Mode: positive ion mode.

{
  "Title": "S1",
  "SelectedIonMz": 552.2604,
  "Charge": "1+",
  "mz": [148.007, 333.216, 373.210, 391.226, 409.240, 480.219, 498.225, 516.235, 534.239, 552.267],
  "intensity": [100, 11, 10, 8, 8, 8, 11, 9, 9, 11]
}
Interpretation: Likely formula C26H43NO8S ([M+Na]+, ion C26H43NNaO8S+). (p = 0.91). RT = 3.2 min.
Annotated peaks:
- 148.007 C4H6NO3S+
Possible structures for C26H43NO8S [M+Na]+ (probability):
- CC(CCC(=O)NCCS(=O)(=O)O)C1CCC2C3C(=O)C(O)C4CC(O)CCC4(C)C3CC(O)C12C (in silico), p=12%
- other, p=88%

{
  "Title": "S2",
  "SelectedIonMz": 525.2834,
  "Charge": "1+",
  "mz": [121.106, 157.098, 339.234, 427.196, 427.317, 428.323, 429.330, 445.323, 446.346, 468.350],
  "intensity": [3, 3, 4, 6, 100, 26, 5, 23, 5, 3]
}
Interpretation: Likely formula C26H46O7S ([M+Na]+, ion C26H46NaO7S+). Class: Steroids and steroid derivatives. (p = 0.94). RT = 5.1 min.
Annotated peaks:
- 429.330 C26H46NaO3+ (loss of O4S)
- 427.317 C26H44NaO3+ (loss of H2O4S)

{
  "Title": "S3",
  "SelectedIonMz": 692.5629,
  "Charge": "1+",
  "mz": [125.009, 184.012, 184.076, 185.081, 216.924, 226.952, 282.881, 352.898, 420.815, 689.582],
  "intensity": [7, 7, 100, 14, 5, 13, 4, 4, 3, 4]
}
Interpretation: [M+H]+ of PC O-30:0, C38H78NO7P. (p = 0.93). RT = 8.4 min.
Annotated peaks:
- 184.076 C12H10NO+

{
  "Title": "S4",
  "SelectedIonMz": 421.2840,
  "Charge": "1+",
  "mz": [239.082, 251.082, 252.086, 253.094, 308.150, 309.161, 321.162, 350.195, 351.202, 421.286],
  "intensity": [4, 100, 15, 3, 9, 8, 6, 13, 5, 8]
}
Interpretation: Likely formula C27H36N2O2 ([M+H]+, ion C27H37N2O2+). Class: Anthracenes. (p = 1.00). RT = 8.5 min.
Annotated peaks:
- 421.286 C27H37N2O2+ precursor
- 321.162 C20H21N2O2+
- 309.161 C19H21N2O2+
- 251.082 C15H11N2O2+
Possible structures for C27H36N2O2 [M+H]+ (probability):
- 1-(2-ethylhexylamino)-4-(pentylamino)anthracene-9,10-dione, CCCCCNc1ccc(NCC(CC)CCCC)c2c1C(=O)c1ccccc1C2=O, p=10%
- CCCCCCCCNc1ccc(NCCCCC)c2c1C(=O)c1ccccc1C2=O (in silico), p=9%
- CCCCC(CC)CNc1ccc(NCCC(C)C)c2c1C(=O)c1ccccc1C2=O, p=9%
- other, p=72%

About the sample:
Source given for the study: animalia
Mass spectrometer: maXis
Preparation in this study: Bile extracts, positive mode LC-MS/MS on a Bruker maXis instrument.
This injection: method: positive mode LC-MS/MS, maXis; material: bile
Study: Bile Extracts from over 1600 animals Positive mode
